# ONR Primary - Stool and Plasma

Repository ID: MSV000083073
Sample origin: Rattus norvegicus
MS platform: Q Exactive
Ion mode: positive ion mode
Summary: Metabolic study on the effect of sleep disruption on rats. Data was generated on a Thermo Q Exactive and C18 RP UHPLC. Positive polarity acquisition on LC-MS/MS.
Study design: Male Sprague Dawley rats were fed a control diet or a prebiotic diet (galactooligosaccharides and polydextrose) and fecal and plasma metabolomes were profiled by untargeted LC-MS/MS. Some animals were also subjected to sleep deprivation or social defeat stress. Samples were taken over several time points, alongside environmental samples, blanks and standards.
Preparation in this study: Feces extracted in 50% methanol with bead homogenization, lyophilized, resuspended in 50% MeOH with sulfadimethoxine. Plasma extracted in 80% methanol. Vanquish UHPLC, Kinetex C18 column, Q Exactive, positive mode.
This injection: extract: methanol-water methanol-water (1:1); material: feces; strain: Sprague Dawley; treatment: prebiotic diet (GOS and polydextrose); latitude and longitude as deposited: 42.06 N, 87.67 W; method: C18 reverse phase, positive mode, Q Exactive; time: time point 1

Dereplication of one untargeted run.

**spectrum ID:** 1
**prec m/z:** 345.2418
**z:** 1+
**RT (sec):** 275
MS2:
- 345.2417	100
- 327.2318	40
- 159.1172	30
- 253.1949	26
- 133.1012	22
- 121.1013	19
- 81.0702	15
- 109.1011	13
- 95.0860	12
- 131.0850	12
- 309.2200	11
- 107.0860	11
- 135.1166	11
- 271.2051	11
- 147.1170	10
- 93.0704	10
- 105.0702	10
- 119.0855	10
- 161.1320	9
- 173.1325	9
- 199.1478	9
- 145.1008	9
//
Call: Ion formula C22H33O3+; adduct and structure open. (p = 1.00).
Ranked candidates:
  Dinorhyocholic acid, CC(C(=O)O)C1CCC2C3C(O)C(O)C4CC(O)CCC4(C)C3CCC12C as [M+H-2H2O]+, p=0.17
  CC1C(=O)OC2CC3C4CCC5CC6OC6CC5(C)C4CCC3(C)C21 as [M+H]+, p=0.09
  CC1C(=O)OC2CC3C4CCC5CC(O)C(O)CC5(C)C4CCC3(C)C21 as [M+H-H2O]+, p=0.07
  CC(C(=O)O)C1CCC2C3CC(=O)C45CC4CCC5(C)C3CCC12C as [M+H]+, p=0.04
  CC1C(=O)OC2CC3C4CCC5CC(=O)CCC5(C)C4CCC3(C)C21 as [M+H]+, p=0.04
  not listed, p=0.59
Peaks:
  81.0702 = C6H9+
  93.0704 = C7H9+
  95.0860 = C7H11+
  105.0702 = C8H9+
  107.0860 = C8H11+
  109.1011 = C8H13+
  119.0855 = C9H11+
  121.1013 = C9H13+
  131.0850 = C10H11+
  133.1012 = C10H13+
  135.1166 = C10H15+
  145.1008 = C11H13+
  147.1170 = C11H15+
  159.1172 = C12H15+
  161.1320 = C12H17+
  173.1325 = C13H17+
  199.1478 = C15H19+
  253.1949 = C19H25+ (C3H8O3 lost)
  271.2051 = C19H27O+ (C3H6O2 lost)
  327.2318 = C22H31O2+ (H2O lost)
  345.2417 = precursor

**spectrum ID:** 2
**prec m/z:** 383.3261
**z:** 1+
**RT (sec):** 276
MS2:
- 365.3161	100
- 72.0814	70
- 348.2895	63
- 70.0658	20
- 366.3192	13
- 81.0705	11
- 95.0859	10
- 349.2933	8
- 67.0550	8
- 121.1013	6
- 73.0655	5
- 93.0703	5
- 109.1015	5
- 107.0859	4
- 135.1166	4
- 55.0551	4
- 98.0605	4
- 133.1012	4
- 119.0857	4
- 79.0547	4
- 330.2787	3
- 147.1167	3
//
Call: C22H43N2O3+; most likely C22H42N2O3 as [M+H]+. No structure assigned. (p = 0.98).
Peaks:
  55.0551 = C4H7+
  67.0550 = C5H7+
  70.0658 = C4H8N+
  72.0814 = C4H10N+
  73.0655 = C4H9O+
  81.0705 = C6H9+
  93.0703 = C7H9+
  95.0859 = C7H11+
  98.0605 = C5H8NO+
  107.0859 = C8H11+
  109.1015 = C8H13+
  121.1013 = C9H13+
  135.1166 = C10H15+
  348.2895 = C22H38NO2+ (H2O + NH3 lost)
  365.3161 = C22H41N2O2+ (H2O lost)

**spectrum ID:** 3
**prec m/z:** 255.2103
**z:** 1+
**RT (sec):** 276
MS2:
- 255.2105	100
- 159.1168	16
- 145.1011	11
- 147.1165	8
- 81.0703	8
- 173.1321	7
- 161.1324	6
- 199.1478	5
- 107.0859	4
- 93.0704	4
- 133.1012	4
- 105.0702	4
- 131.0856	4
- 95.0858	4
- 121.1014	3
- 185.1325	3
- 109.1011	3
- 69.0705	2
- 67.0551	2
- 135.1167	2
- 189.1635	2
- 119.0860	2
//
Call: Ion formula C19H27+; adduct and structure open. Class: Steroids and steroid derivatives. (p = 1.00).
Peaks:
  67.0551 = C5H7+
  69.0705 = C5H9+
  81.0703 = C6H9+
  93.0704 = C7H9+
  95.0858 = C7H11+
  105.0702 = C8H9+
  107.0859 = C8H11+
  109.1011 = C8H13+
  119.0860 = C9H11+
  121.1014 = C9H13+
  131.0856 = C10H11+
  133.1012 = C10H13+
  135.1167 = C10H15+
  145.1011 = C11H13+
  147.1165 = C11H15+
  159.1168 = C12H15+ (C7H12 lost)
  161.1324 = C12H17+ (C7H10 lost)
  173.1321 = C13H17+ (C6H10 lost)
  185.1325 = C14H17+ (C5H10 lost)
  189.1635 = C14H21+ (C5H6 lost)
  199.1478 = C15H19+ (C4H8 lost)
  255.2105 = precursor

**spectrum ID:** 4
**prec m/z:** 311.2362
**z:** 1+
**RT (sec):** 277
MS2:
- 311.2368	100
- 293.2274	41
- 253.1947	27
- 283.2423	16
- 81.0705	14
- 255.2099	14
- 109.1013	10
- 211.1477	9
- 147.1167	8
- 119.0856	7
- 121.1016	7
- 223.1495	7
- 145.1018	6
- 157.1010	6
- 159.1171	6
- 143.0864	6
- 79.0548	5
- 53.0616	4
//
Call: Ion formula C22H31O+; adduct and structure open. (p = 0.95).
Peaks:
  79.0548 = C6H7+
  81.0705 = C6H9+
  109.1013 = C8H13+
  119.0856 = C9H11+
  121.1016 = C9H13+
  143.0864 = C11H11+
  145.1018 = C11H13+
  147.1167 = C11H15+
  157.1010 = C12H13+
  159.1171 = C12H15+
  211.1477 = C16H19+
  253.1947 = C19H25+ (C3H6O lost)
  255.2099 = C19H27+ (C3H4O lost)
  283.2423 = C21H31+ (CO lost)
  293.2274 = C22H29+ (H2O lost)
  311.2368 = precursor

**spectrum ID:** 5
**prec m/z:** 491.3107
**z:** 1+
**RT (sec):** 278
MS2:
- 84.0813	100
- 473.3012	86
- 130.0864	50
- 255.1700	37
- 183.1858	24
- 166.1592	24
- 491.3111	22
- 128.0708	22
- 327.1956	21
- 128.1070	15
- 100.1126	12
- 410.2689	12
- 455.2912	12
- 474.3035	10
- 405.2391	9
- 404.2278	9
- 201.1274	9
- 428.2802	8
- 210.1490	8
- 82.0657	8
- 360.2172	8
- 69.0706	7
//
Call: Best ion formula, uncertain: C27H43N2O6+. (p = 0.77).
Peaks:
  69.0706 = C5H9+
  82.0657 = C5H8N+
  84.0813 = C5H10N+
  100.1126 = C6H14N+
  128.0708 = C6H10NO2+
  128.1070 = C7H14NO+
  130.0864 = C6H12NO2+
  166.1592 = C11H20N+
  183.1858 = C11H23N2+
  201.1274 = C14H17O+
  210.1490 = C12H20NO2+
  255.1700 = C13H23N2O3+
  327.1956 = C21H27O3+
  360.2172 = C21H30NO4+
  405.2391 = C22H33N2O5+ (C5H10O lost)
  410.2689 = C26H36NO3+ (CH7NO3 lost)
  428.2802 = C26H38NO4+ (CH5NO2 lost)
  455.2912 = C27H39N2O4+ (2 H2O lost)
  473.3012 = C27H41N2O5+ (H2O lost)
  491.3111 = precursor

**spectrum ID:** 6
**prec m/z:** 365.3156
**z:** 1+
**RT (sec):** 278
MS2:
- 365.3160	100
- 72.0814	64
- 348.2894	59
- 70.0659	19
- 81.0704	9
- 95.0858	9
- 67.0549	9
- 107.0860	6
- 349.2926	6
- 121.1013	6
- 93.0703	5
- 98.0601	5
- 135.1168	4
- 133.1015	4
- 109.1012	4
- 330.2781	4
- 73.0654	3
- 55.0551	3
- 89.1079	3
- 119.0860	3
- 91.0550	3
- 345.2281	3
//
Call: Ion formula C22H41N2O2+; adduct and structure open. (p = 0.99).
Peaks:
  55.0551 = C4H7+
  67.0549 = C5H7+
  70.0659 = C4H8N+
  72.0814 = C4H10N+
  73.0654 = C4H9O+
  81.0704 = C6H9+
  89.1079 = C4H13N2+
  91.0550 = C7H7+
  93.0703 = C7H9+
  95.0858 = C7H11+
  98.0601 = C5H8NO+
  107.0860 = C8H11+
  109.1012 = C8H13+
  119.0860 = C9H11+
  121.1013 = C9H13+
  133.1015 = C10H13+
  135.1168 = C10H15+
  330.2781 = C22H36NO+ (H2O + NH3 lost)
  348.2894 = C22H38NO2+ (NH3 lost)
  365.3160 = precursor

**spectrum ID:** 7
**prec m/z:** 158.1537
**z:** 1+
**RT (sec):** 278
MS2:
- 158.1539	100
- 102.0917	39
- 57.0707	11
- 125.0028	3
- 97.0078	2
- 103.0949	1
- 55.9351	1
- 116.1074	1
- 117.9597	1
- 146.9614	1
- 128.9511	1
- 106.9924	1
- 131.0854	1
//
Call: C9H20NO+; most likely C9H19NO as [M+H]+. No structure assigned. (p = 0.97).
Peaks:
  57.0707 = C4H9+
  102.0917 = C5H12NO+ (C4H8 lost)
  158.1539 = precursor

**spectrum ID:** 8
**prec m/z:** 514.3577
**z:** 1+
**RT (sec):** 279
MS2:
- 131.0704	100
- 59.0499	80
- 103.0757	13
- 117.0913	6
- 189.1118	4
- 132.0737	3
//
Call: C24H52NO10+; most likely C24H48O10 as [M+NH4]+. No structure assigned. (p = 0.98).
Ranked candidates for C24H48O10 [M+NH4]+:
  CC(O)COC(C)COC(C)COC(C)COC(C)COC(C)COC(C)COC(C)C(=O)O (in silico), p=0.16
  CC(O)COC(C)COC(C)COC(C)C(=O)OC(C)COC(C)COC(C)COC(C)CO, p=0.08
  CC(O)COC(C)COC(C)COC(C)COC(C)COC(C)COC(C)COCCC(=O)O, p=0.04
  not listed, p=0.72
Peaks:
  59.0499 = C3H7O+
  103.0757 = C5H11O2+
  117.0913 = C6H13O2+
  131.0704 = C6H11O3+
  189.1118 = C9H17O4+

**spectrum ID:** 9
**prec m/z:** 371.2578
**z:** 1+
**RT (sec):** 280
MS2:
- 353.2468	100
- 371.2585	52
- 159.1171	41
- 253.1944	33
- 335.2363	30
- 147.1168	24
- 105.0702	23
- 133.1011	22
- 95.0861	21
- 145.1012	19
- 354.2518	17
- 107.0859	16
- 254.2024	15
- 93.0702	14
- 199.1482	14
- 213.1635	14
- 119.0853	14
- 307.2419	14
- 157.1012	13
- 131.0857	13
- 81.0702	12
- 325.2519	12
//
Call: Ion formula C24H35O3+; adduct and structure open. Class: Steroids and steroid derivatives. (p = 1.00).
Peaks:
  81.0702 = C6H9+
  93.0702 = C7H9+
  95.0861 = C7H11+
  105.0702 = C8H9+
  107.0859 = C8H11+
  119.0853 = C9H11+
  131.0857 = C10H11+
  133.1011 = C10H13+
  145.1012 = C11H13+
  147.1168 = C11H15+
  157.1012 = C12H13+
  159.1171 = C12H15+
  199.1482 = C15H19+
  213.1635 = C16H21+
  253.1944 = C19H25+
  254.2024 = C19H26+•
  307.2419 = C23H31+ (CH2O2 + H2O lost)
  325.2519 = C23H33O+ (CH2O2 lost)
  335.2363 = C24H31O+ (2 H2O lost)
  353.2468 = C24H33O2+ (H2O lost)
  371.2585 = precursor

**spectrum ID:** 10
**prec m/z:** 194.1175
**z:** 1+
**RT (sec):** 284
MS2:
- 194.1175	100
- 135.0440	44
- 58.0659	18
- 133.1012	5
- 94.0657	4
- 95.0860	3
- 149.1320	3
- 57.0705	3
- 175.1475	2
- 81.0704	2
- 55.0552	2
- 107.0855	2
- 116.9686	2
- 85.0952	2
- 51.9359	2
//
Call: Ion formula C11H16NO2+; adduct and structure open. (p = 1.00).
Ranked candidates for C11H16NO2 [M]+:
  (4-carboxyphenyl)methyl-trimethylazanium, C[N+](C)(C)Cc1ccc(C(=O)O)cc1, p=0.30
  not listed, p=0.70
Peaks:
  55.0552 = C4H7+
  57.0705 = C4H9+
  58.0659 = C3H8N+
  81.0704 = C6H9+
  94.0657 = C6H8N+
  95.0860 = C7H11+ (C4H5NO2 lost)
  133.1012 = C10H13+ (CH3NO2 lost)
  135.0440 = C8H7O2+ (C3H9N lost)
  194.1175 = precursor

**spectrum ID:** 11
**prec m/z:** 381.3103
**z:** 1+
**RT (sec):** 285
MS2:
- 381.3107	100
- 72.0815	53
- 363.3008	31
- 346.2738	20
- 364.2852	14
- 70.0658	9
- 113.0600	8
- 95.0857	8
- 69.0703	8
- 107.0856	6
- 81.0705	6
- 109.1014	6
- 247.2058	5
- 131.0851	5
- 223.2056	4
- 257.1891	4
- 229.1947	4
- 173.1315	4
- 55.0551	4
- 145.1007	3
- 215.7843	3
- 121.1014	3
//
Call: Ion formula C22H41N2O3+; adduct and structure open. (p = 0.99).
Peaks:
  55.0551 = C4H7+
  69.0703 = C5H9+
  70.0658 = C4H8N+
  72.0815 = C4H10N+
  81.0705 = C6H9+
  95.0857 = C7H11+
  107.0856 = C8H11+
  109.1014 = C8H13+
  113.0600 = C6H9O2+
  121.1014 = C9H13+
  131.0851 = C10H11+
  145.1007 = C11H13+
  223.2056 = C15H27O+
  247.2058 = C17H27O+
  346.2738 = C22H36NO2+ (H2O + NH3 lost)
  363.3008 = C22H39N2O2+ (H2O lost)
  364.2852 = C22H38NO3+ (NH3 lost)
  381.3107 = precursor

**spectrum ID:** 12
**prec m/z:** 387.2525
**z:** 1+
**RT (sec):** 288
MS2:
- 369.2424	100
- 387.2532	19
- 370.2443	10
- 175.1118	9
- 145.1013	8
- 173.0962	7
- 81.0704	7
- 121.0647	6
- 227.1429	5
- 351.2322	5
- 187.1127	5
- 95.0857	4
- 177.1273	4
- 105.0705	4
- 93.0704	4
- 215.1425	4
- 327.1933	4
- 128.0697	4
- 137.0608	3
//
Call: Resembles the [M+H]+ spectrum of FA 18:3;O2 (m/z 311.2217); the precursor differs by +C6H4. Ion C24H35O4+, neutral C24H34O4. The link is tentative.
Peaks:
  81.0704 = C6H9+
  93.0704 = C7H9+
  95.0857 = C7H11+
  175.1118 = C12H15O+
  177.1273 = C12H17O+
  187.1127 = C13H15O+
  227.1429 = C16H19O+
  351.2322 = C24H31O2+ (2 H2O lost)
  369.2424 = C24H33O3+ (H2O lost)
  387.2532 = precursor
